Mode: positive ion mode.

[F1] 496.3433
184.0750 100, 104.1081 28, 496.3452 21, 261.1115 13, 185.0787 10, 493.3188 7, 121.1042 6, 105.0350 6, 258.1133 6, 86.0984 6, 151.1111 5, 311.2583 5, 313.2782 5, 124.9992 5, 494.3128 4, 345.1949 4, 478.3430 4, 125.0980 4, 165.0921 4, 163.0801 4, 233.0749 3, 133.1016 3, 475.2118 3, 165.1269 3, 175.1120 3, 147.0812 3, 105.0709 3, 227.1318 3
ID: Fragments are those of a lysophosphatidylcholine. Mass fits LPC 16:0, C24H50NO7P, as [M+H]+. RT = 393 s.
Peak assignments: 86.0984 = C5H12N+ | 104.1081 = C5H14NO+ | 105.0350 = C7H5O+ | 124.9992 = C2H6O4P+ | 151.1111 = C10H15O+ | 311.2583 = C19H35O3+ (loss of C5H16NO4P) | 496.3452 = C24H51NO7P+ precursor

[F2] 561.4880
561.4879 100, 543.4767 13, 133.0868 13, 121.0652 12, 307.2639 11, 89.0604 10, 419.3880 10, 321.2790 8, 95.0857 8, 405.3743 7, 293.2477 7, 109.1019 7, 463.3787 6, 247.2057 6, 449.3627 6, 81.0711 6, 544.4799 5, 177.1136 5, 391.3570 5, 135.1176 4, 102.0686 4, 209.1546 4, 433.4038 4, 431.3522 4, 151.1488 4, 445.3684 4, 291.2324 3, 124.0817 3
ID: Composition C36H65O4+; not identified further. (p = 0.99). RT = 414 s.
Peak assignments: 81.0711 = C6H9+ | 95.0857 = C7H11+ | 109.1019 = C8H13+ | 121.0652 = C8H9O+ | 135.1176 = C10H15+ | 151.1488 = C11H19+ | 209.1546 = C13H21O2+ | 247.2057 = C17H27O+ | 291.2324 = C19H31O2+ | 293.2477 = C19H33O2+ | 307.2639 = C20H35O2+ | 321.2790 = C21H37O2+ | 391.3570 = C26H47O2+ (loss of C10H18O2) | 405.3743 = C27H49O2+ (loss of C9H16O2) | 419.3880 = C28H51O2+ (loss of C8H14O2) | 431.3522 = C28H47O3+ (loss of C8H18O) | 433.4038 = C29H53O2+ (loss of C7H12O2) | 445.3684 = C29H49O3+ (loss of C7H16O) | 449.3627 = C28H49O4+ (loss of C8H16) | 463.3787 = C29H51O4+ (loss of C7H14) | 543.4767 = C36H63O3+ (loss of H2O) | 561.4879 = C36H65O4+ precursor

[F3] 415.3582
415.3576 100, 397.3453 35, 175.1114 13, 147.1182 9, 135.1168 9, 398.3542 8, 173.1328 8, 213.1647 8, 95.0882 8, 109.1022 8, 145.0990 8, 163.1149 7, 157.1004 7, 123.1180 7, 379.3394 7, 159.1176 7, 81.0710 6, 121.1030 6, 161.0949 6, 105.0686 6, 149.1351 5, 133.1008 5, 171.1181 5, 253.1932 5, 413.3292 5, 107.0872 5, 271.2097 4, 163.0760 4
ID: Ion C28H47O2+, likely [M+H]+ of C28H46O2; structure open. Likely class: Steroids and steroid derivatives. (p = 0.79). RT = 552 s.
Peak assignments: 81.0710 = C6H9+ | 105.0686 = C8H9+ | 107.0872 = C8H11+ | 109.1022 = C8H13+ | 121.1030 = C9H13+ | 123.1180 = C9H15+ | 133.1008 = C10H13+ | 135.1168 = C10H15+ | 147.1182 = C11H15+ | 149.1351 = C11H17+ | 157.1004 = C12H13+ | 159.1176 = C12H15+ | 163.0760 = C10H11O2+ | 171.1181 = C13H15+ | 173.1328 = C13H17+ | 175.1114 = C12H15O+ | 213.1647 = C16H21+ | 271.2097 = C19H27O+ (loss of C9H20O) | 379.3394 = C28H43+ (loss of 2 H2O) | 397.3453 = C28H45O+ (loss of H2O) | 415.3576 = C28H47O2+ precursor
Candidates for C28H46O2 [M+H]+, with the chance of each: CC(C)C(C)CCC(C)C1CCC2C3C(C=O)=C4CC(O)CCC4(C)C3CCC12C 0.15 | CC(CCCC(C)(C)C)C1CCC2C3C(=O)C=C4CC(O)CCC4(C)C3CCC12C 0.03 | other 0.82

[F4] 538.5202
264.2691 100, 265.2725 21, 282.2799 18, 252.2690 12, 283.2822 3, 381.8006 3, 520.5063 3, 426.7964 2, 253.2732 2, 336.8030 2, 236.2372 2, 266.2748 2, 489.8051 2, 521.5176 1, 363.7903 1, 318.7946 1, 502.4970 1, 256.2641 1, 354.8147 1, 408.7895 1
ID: Fragments are those of a ceramide. Mass fits Cer 18:1;O2/16:0, C34H67NO3, as [M+H]+. RT = 651 s.
Peak assignments: 252.2690 = C17H34N+ | 264.2691 = C18H34N+ | 282.2799 = C18H36NO+

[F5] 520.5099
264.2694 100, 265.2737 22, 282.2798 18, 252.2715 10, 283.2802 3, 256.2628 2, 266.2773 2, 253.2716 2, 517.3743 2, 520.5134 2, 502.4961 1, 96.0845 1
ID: Head-group and chain ions give ceramide: Cer 18:1;O2/16:0, C34H67NO3, [M+H-H2O]+. Double-bond positions are not determined. RT = 653 s.
Peak assignments: 252.2715 = C17H34N+ | 264.2694 = C18H34N+ | 282.2798 = C18H36NO+ | 520.5134 = C34H66NO2+ precursor

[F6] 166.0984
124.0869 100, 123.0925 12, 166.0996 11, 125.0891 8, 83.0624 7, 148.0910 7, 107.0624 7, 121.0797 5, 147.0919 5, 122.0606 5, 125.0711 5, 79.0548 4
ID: Ion C8H12N3O+, likely [M+H]+ of C8H11N3O; structure open. Likely class: Organonitrogen compounds. (p = 0.96). RT = 726 s.
Peak assignments: 79.0548 = C6H7+ (loss of C2H5N3O) | 83.0624 = C4H7N2+ (loss of C4H5NO) | 107.0624 = C6H7N2+ (loss of C2H5NO) | 122.0606 = C7H8NO+ (loss of CH4N2) | 123.0925 = C7H11N2+ (loss of HNCO) | 124.0869 = C6H10N3+ (loss of C2H2O) | 125.0711 = C6H9N2O+ (loss of C2H3N) | 166.0996 = C8H12N3O+ precursor
Candidates for C8H11N3O [M+H]+, with the chance of each: N-(4,6-dimethylpyrimidin-2-yl)acetamide, CC(=O)Nc1nc(C)cc(C)n1 0.05 | N-(2,5-dimethylpyrimidin-4-yl)acetamide, CC(=O)Nc1nc(C)ncc1C (in silico) 0.05 | other 0.90

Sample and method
Sample origin: Homo sapiens
MS platform: maXis
Study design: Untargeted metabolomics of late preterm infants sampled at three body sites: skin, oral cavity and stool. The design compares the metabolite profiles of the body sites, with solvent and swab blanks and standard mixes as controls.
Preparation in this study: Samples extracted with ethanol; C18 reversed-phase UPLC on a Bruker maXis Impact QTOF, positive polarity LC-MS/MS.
Material: oral cavity swab
Method: C18 RP-UPLC maXis Impact positive mode
Clinical group: healthy late preterm infant
